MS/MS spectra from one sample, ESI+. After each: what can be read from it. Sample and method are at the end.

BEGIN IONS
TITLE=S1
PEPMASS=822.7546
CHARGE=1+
822.7558 100 precursor
549.4881 48 C35H65O4+
551.5038 23 C35H67O4+
523.4723 18 C33H63O4+
577.5191 16 C37H69O4+
END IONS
[M+NH4]+ of TG 48:1, C51H96O6 (rule-based lipid annotation). Sum composition; the individual chains are not resolved. Retention 22.9 min.

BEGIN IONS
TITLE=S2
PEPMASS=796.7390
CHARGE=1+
796.7435 100 precursor
523.4725 98 C33H63O4+
551.5035 52 C35H67O4+
537.4883 4 C34H65O4+
495.4403 4 C31H59O4+
END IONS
triacylglycerol; TG 46:0; C49H94O6; [M+NH4]+. Sum composition; the individual chains are not resolved. Retention 22.9 min.

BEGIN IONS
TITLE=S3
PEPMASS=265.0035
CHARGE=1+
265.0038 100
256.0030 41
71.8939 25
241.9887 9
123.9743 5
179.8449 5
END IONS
Unknown. Retention 23.0 min.

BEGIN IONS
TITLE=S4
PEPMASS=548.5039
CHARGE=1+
475.4150 100 C31H55O3+ (loss of C4H11N)
419.3520 31 C27H47O3+
548.5004 13 precursor
531.4777 6 C35H63O3+ (loss of NH3)
167.0702 3
149.0595 3
END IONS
The ion is C35H66NO3+. Likely class: Fatty Acyls. Estimated probability 1.00. Retention 23.1 min.

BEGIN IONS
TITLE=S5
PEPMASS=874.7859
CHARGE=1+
874.7878 100 precursor
601.5189 16 C39H69O4+
551.5035 13 C35H67O4+
857.7595 7 C55H101O6+ (loss of NH3)
577.5175 5 C37H69O4+
689.6434 4 C45H85O4+
575.5033 4 C37H67O4+
289.2520 3 C20H33O+
70.9578 2
70.9534 2
603.5398 2 C39H71O4+
573.4922 1 C37H65O4+
839.7518 1 C55H99O5+ (loss of H2O + NH3)
END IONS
triacylglycerol; TG 52:3; C55H100O6; [M+NH4]+. Sum composition; the individual chains are not resolved. Retention 23.1 min.

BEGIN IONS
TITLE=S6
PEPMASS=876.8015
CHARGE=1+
876.8024 100 precursor
577.5192 52 C37H69O4+
603.5346 18 C39H71O4+
859.7757 3 C55H103O6+ (loss of NH3)
END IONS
Level 3: TG 52:2 | C55H102O6 | [M+NH4]+. Only the total of carbons and double bonds is known. Retention 23.3 min.

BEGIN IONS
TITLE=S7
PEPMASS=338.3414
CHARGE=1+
338.3415 100 precursor
321.3161 23 C22H41O+ (loss of NH3)
97.1021 5 C7H13+
111.1168 5 C8H15+
157.0454 5
147.9808 5
END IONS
The ion is C22H44NO+. Estimated probability 1.00. Retention 23.3 min.

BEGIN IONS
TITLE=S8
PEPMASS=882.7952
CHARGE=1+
625.5190 100 C41H69O4+
599.5036 74 C39H67O4+
537.5245 63 C35H69O3+
76.0765 50
609.5226 14 C41H69O3+
865.7673 12 C57H101O5+ (loss of NH3)
266.2853 11 C18H36N+
240.2687 9 C16H34N+
311.2375 8 C22H31O+
597.4903 6 C39H65O4+
623.5043 4
END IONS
The ion is C57H104NO5+. Likely class: Glycerolipids. Estimated probability 0.97. Retention 23.3 min.

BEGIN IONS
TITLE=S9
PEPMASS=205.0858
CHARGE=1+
87.0447 100 C4H7O2+
149.0236 76 C8H5O3+ (loss of C4H8)
57.0708 8 C4H9+
148.1638 5
101.0596 5 C5H9O2+
83.9132 5
END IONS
The ion is C12H13O3+. Estimated probability 1.00. Retention 23.4 min.

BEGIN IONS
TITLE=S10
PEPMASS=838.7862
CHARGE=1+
838.7867 100 precursor
565.5197 54 C36H69O4+
551.5035 31 C35H67O4+
653.5438 14
537.4884 12 C34H65O4+
579.5360 8 C37H71O4+
593.5519 3 C38H73O4+
END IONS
Lipid: TG 49:0 (C52H100O6, [M+NH4]+). Sum composition; the individual chains are not resolved. Retention 23.5 min.

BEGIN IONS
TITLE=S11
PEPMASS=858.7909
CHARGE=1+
537.5247 100 C35H69O3+
585.5244 31 C39H69O3+
575.5046 19 C37H67O4+
841.7667 12 C55H101O5+ (loss of NH3)
287.2362 10 C20H31O+
601.5193 5 C39H69O4+
599.5029 5
END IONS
Best ion formula, uncertain: C55H104NO5+. Retention 23.5 min.

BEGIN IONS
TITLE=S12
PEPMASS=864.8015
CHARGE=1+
864.8021 100 precursor
591.5347 21 C38H71O4+
565.5195 20 C36H69O4+
577.5192 16 C37H69O4+
551.5037 7 C35H67O4+
563.5026 5 C36H67O4+
579.5355 3 C37H71O4+
605.5515 2 C39H73O4+
847.7795 1 C54H103O6+ (loss of NH3)
537.4910 1 C34H65O4+
END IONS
[M+NH4]+ of TG 51:1, C54H102O6 (rule-based lipid annotation). Only the total of carbons and double bonds is known. Retention 23.5 min.

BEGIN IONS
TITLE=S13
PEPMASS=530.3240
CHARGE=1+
389.3051 100 C25H41O3+
530.3242 90 precursor
END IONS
Fragments are those of a lysophosphatidylethanolamine. Mass fits LPE 22:4, C27H48NO7P, as [M+H]+. Retention 23.5 min.

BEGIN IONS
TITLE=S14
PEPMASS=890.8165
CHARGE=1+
890.8179 100 precursor
591.5356 23 C38H71O4+
577.5193 10 C37H69O4+
617.5493 7 C40H73O4+
603.5349 7 C39H71O4+
589.5222 3 C38H69O4+
605.5576 2
873.7999 2 C56H105O6+ (loss of NH3)
563.5079 2 C36H67O4+
END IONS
Lipid: TG 53:2 (C56H104O6, [M+NH4]+). Sum composition; the individual chains are not resolved. Retention 23.5 min.

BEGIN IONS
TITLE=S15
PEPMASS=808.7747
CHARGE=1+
535.5105 100 C35H67O3+
563.5397 53 C37H71O3+
537.5254 28 C35H69O3+
509.4912 16 C33H65O3+
723.6719 9
395.7500 7
745.0662 6
296.3342 4 C20H42N+
274.7971 4
125.8347 4
END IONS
Ion C51H102NO5+, likely [M+NH4]+ of C51H98O5; structure open. Likely class: Glycerolipids. Estimated probability 0.96. Retention 23.5 min.

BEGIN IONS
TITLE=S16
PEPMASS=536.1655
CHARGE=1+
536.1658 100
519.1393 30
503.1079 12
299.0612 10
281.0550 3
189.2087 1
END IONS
No annotation. Retention 23.6 min.

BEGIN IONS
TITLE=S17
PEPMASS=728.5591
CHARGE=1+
728.5592 100 precursor
390.2768 50
339.2894 27 C21H39O3+
364.2600 6 C18H39NO4P+
392.2947 4
390.3274 2
365.3055 2
END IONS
The ion is C41H79NO7P+. Likely class: Glycerophospholipids. Estimated probability 1.00. Retention 23.6 min.

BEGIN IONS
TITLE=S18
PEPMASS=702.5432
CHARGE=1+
702.5422 100 precursor
604.5387 60 C35H75NO4P+ (loss of C4H2O3)
364.2616 41
339.2891 23 C21H39O3+
390.2768 10 C20H41NO4P+
313.2764 6
371.1010 3
END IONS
Ion C39H77NO7P+, likely [M+H]+ of C39H76NO7P; structure open. Estimated probability 0.99. Retention 23.6 min.

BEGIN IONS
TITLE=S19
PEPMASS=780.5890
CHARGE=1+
780.5905 100 precursor
392.2922 45
389.3044 33 C25H41O3+
723.5038 4
390.2755 2 C20H41NO4P+
639.5671 2
600.9129 2
279.3462 2
579.3011 2
389.3867 2
207.7980 2
250.0023 2
444.0100 2
565.4823 2
417.3383 2 C27H45O3+
218.9364 2
142.1197 2
END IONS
The ion is C45H83NO7P+. Likely class: Glycerophospholipids. Estimated probability 1.00. Retention 23.7 min.

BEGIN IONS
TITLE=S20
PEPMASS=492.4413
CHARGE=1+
419.3516 100 C27H47O3+ (loss of C4H11N)
71.0804 74
475.4142 66 C31H55O3+ (loss of NH3)
149.0602 30 C9H9O2+
167.0704 13 C9H11O3+
429.9612 9
174.0653 7
123.8825 6
END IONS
Ion C31H58NO3+, likely [M+NH4]+ of C31H54O3; structure open. Estimated probability 0.96. Retention 23.7 min.

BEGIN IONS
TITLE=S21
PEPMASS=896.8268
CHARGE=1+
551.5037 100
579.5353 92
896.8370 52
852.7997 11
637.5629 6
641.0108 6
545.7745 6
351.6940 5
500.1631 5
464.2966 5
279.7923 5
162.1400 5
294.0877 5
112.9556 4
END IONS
No annotation. Retention 23.7 min.

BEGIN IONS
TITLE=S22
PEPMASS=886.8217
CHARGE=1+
603.5355 100 C39H71O4+
537.5239 55 C35H69O3+
613.5540 31 C41H73O3+
869.7939 28 C57H105O5+ (loss of NH3)
601.5105 13
266.2851 12 C18H36N+
627.5355 10
629.5424 10
600.5093 9
628.5377 8
END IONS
Best ion formula, uncertain: C57H108NO5+. Retention 23.8 min.

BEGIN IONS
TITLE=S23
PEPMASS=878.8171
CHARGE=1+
878.8194 100 precursor
579.5351 41 C37H71O4+
577.5202 21 C37H69O4+
605.5483 9 C39H73O4+
607.5662 5 C39H75O4+
723.6169 2
551.5074 2
518.8193 1
END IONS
triacylglycerol; TG 52:1; C55H104O6; [M+NH4]+. Only the total of carbons and double bonds is known. Retention 23.8 min.

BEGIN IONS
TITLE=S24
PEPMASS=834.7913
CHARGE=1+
577.5195 100 C37H69O4+
551.5035 65 C35H67O4+
240.2686 17 C16H34N+
549.4881 12 C35H65O4+
266.2838 9 C18H36N+
834.7847 6 precursor
END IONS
Best ion formula, uncertain: C53H104NO5+. Retention 23.8 min.

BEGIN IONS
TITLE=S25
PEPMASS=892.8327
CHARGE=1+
892.8342 100 precursor
591.5350 13 C38H71O4+
619.5664 12 C40H75O4+
593.5503 10 C38H73O4+
605.5509 8 C39H73O4+
579.5350 7 C37H71O4+
71.0684 6
577.5210 6 C37H69O4+
565.5187 5 C36H69O4+
551.5046 2 C35H67O4+
71.0651 1
621.5865 1 C40H77O4+
371.1020 1
875.8120 1 C56H107O6+ (loss of NH3)
430.2172 1
83.0805 1
END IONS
[M+NH4]+ of TG 53:1, C56H106O6 (rule-based lipid annotation). Retention 23.9 min.

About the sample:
Species: Mus musculus
MS platform: Q Exactive
Extract: chloroform lipid extract, 3x diluted
Material: whole brain
Genotype: wild type
Data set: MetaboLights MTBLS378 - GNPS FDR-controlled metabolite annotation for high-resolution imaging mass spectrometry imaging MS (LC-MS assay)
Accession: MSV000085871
